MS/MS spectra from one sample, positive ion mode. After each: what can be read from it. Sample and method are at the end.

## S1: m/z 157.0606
strong (>30%): 97.0284 [C5H5O2+] 157.0607 [C6H9N2O3+ precursor]
medium (5-30%): 114.0549 [C5H8NO2+] 129.0657 [C5H9N2O2+] 86.0601 [C4H8NO+] 69.0337 [C4H5O+] 115.9640 132.0655
weak (<5%): 68.9974 98.0317
Result: Composition C6H9N2O3+; not identified further. Likely class: Diazines. Possibly formed in the source. Observed at 259 s.

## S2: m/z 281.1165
strong (>30%): 133.0647 [C9H9O+]
medium (5-30%): 281.1167 [C18H17O3+ precursor] 263.1063 [C18H15O2+] 149.0596 [C9H9O2+] 245.0959 [C18H13O+] 107.0490 [C7H7O+]
weak (<5%): 134.0679
Result: Composition C18H17O3+; not identified further. Likely class: Furanoid lignans. Observed at 256 s.
Candidates for C18H18O4 [M+H-H2O]+, with the chance of each: Enterolactone, O=C1OCC(Cc2cccc(O)c2)C1Cc1cccc(O)c1, p=30%; none of these, p=70%

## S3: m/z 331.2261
strong (>30%): 331.2259 [C21H31O3+ precursor]
medium (5-30%): 107.0853 [C8H11+] 97.0648 [C6H9O+] 81.0700 [C6H9+] 121.1012 [C9H13+] 295.2055 [C21H27O+] 313.2159 [C21H29O2+] 95.0854 [C7H11+] 131.0853 [C10H11+] 161.1323 [C12H17+] 147.1169 [C11H15+] 185.1313 157.1013 [C12H13+] 171.1165 [C13H15+]
Result: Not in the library, but it fragments like pregnenolone (CC(=O)C1CCC2C3CC=C4CC(O)CCC4(C)C3CCC12C) offset by +13.9793 = +O -H2. Likely C21H30O3, observed as [M+H]+. The formula is firmer than the structure. Observed at 267 s.

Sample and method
Organism or sample type: Rattus
Acquired on: Q Exactive
Preparation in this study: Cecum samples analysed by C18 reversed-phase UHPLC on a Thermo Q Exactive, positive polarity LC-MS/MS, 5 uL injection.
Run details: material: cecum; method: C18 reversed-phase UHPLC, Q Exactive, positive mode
Study: SEED - Rat Cecum
Keywords: SEED, CMI, rat, cecum
Repository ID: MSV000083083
